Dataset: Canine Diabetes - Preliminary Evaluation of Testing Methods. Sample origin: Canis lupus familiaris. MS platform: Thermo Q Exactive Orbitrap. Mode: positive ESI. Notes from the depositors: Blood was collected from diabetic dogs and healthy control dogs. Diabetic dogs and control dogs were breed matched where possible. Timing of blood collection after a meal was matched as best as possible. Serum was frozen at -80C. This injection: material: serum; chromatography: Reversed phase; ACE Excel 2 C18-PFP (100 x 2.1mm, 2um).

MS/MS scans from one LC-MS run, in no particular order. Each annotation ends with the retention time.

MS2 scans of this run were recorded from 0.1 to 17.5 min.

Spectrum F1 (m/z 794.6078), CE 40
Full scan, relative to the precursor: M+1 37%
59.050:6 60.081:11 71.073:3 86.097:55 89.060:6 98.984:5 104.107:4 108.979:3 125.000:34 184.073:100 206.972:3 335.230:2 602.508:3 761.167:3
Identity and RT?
Level 3: PC O-38:5 | C46H84NO7P | [M+H]+. Only the total of carbons and double bonds is known. RT 13.7 min.
Fragment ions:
59.050 C3H7O+
60.081 C3H10N+
86.097 C5H12N+
98.984 H4O4P+
125.000 C2H6O4P+
184.073 C5H15NO4P+

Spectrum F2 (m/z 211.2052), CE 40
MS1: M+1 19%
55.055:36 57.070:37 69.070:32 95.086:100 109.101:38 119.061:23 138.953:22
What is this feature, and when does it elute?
Composition C14H27O+; not identified further. Confidence 0.96. RT 13.7 min.
Fragment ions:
55.055 C4H7+
57.070 C4H9+
69.070 C5H9+
95.086 C7H11+
109.101 C8H13+

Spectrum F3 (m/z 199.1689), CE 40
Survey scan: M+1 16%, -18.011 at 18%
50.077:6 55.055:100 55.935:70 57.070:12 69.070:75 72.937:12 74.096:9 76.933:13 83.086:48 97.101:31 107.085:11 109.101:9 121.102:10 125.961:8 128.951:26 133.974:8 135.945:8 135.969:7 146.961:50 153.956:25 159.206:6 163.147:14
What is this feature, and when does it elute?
Composition C12H23O2+; not identified further. Confidence 0.99. RT 13.6 min.
Ranked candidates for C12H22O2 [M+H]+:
Citronellyl acetate, CC(=O)OCCC(C)CCC=C(C)C, p=0.21
3Z-Decenyl acetate, CCCCCCC=CCCOC(C)=O, p=0.12
Citronellyloxyacetaldehyde, CC(C)=CCCC(C)CCOCC=O, p=0.03
something else, p=0.64
Fragment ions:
55.055 C4H7+
57.070 C4H9+
69.070 C5H9+
83.086 C6H11+
97.101 C7H13+
107.085 C8H11+ (loss of C4H12O2)
109.101 C8H13+ (loss of C4H10O2)
121.102 C9H13+ (loss of C3H10O2)
163.147 C12H19+ (loss of 2 H2O)

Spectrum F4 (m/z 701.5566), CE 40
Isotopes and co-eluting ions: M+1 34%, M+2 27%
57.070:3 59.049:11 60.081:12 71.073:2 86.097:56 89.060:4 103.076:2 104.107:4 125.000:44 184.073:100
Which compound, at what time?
[M+H]+ of SM 34:2;O2, C39H77N2O6P (rule-based lipid annotation). RT 14.4 min.
Fragment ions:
59.049 C3H7O+
60.081 C3H10N+
86.097 C5H12N+
125.000 C2H6O4P+
184.073 C5H15NO4P+

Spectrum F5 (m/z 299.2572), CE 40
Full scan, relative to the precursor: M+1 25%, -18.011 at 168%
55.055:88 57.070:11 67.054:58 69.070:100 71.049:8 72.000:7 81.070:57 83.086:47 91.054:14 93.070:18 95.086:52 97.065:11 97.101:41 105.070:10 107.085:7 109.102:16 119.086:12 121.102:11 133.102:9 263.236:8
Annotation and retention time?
Composition C18H35O3+; not identified further. Confidence 1.00. RT 13.7 min.
Fragment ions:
55.055 C4H7+
57.070 C4H9+
67.054 C5H7+
69.070 C5H9+
71.049 C4H7O+
81.070 C6H9+
83.086 C6H11+
91.054 C7H7+
93.070 C7H9+
95.086 C7H11+
97.065 C6H9O+
97.101 C7H13+
105.070 C8H9+
107.085 C8H11+
109.102 C8H13+
119.086 C9H11+
121.102 C9H13+
133.102 C10H13+
263.236 C18H31O+ (loss of 2 H2O)

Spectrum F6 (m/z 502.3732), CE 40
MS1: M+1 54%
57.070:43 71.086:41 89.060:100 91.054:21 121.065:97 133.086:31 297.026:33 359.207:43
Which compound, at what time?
Ion C27H52NO7+, likely [M+NH4]+ of C27H48O7; structure open. Confidence 0.98. RT 14.4 min.
Ranked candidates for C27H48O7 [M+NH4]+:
CCCCCCC(C)(C)c1ccc(OCCOCCOCCOCCOCCOCCO)cc1, p=0.14
CCCCCCCCCc1ccc(OCCOCCOCCOCCOCCOCCO)cc1, p=0.13
something else, p=0.73
Fragment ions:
57.070 C4H9+
71.086 C5H11+
91.054 C7H7+
121.065 C8H9O+
359.207 C18H31O7+

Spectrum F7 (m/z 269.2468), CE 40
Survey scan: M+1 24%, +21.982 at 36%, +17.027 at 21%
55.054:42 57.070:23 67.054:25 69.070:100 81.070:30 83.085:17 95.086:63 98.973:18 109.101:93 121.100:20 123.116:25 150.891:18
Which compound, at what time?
Composition C17H33O2+; not identified further. Confidence 1.00. RT 14.3 min.
Fragment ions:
55.054 C4H7+
57.070 C4H9+
67.054 C5H7+
69.070 C5H9+
81.070 C6H9+
83.085 C6H11+
95.086 C7H11+
109.101 C8H13+
121.100 C9H13+
123.116 C9H15+

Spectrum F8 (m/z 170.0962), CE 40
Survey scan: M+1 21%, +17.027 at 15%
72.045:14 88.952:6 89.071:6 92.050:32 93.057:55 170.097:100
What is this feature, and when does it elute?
Composition C12H12N+; not identified further. Likely class: Benzene and substituted derivatives. Confidence 1.00. RT 13.7 min.
Fragment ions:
92.050 C6H6N+ (loss of C6H6)
93.057 C6H7N+•
170.097 C12H12N+ (precursor)

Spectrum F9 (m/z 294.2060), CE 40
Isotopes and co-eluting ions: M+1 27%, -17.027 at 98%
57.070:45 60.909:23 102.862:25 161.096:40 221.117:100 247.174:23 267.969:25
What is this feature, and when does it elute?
Composition C17H28NO3+; not identified further. Confidence 1.00. RT 14.2 min.
Fragment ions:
57.070 C4H9+
161.096 C11H13O+
221.117 C13H17O3+ (loss of C4H11N)

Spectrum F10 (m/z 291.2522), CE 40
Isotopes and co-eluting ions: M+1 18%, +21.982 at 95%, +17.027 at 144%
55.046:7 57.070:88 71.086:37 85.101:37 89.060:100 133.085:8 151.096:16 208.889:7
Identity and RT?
Composition C16H35O4+; not identified further. Likely class: Organooxygen compounds. Confidence 1.00. RT 13.6 min.
Fragment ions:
57.070 C4H9+
71.086 C5H11+
85.101 C6H13+
151.096 C6H15O4+

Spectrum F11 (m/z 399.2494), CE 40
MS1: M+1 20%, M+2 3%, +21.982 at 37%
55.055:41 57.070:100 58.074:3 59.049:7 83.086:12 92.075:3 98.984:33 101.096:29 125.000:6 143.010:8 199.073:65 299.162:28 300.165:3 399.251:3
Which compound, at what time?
C18H39O7P, seen as [M+H]+; assigned to Tri(butoxyethyl)phosphate, CCCCOCCOP(=O)(OCCOCCCC)OCCOCCCC. Likely class: Organic phosphoric acids and derivatives. Confidence 0.97. RT 13.6 min.
Ranked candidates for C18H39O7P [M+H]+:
Tri(butoxyethyl)phosphate, CCCCOCCOP(=O)(OCCOCCCC)OCCOCCCC, p=0.97
something else, p=0.03
Fragment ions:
55.055 C4H7+
57.070 C4H9+ (piece *CCCC)
59.049 C3H7O+
83.086 C6H11+
98.984 H4O4P+
101.096 C6H13O+ (piece *CCOCCCC)
125.000 C2H6O4P+
143.010 C2H8O5P+
199.073 C6H16O5P+
299.162 C12H28O6P+ (piece *OP(=O)(OCCOCCCC)OCCOCCCC)
399.251 C18H40O7P+ (precursor)

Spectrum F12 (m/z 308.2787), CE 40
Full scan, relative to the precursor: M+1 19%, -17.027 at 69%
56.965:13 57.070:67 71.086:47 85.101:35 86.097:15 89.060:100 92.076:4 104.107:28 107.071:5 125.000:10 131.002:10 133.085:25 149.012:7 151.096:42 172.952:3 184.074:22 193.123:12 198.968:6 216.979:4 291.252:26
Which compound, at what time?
Composition C16H38NO4+; not identified further. Likely class: Organooxygen compounds. Confidence 1.00. RT 13.6 min.
Fragment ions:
57.070 C4H9+
71.086 C5H11+
85.101 C6H13+
107.071 C4H11O3+
151.096 C6H15O4+
291.252 C16H35O4+ (loss of NH3)
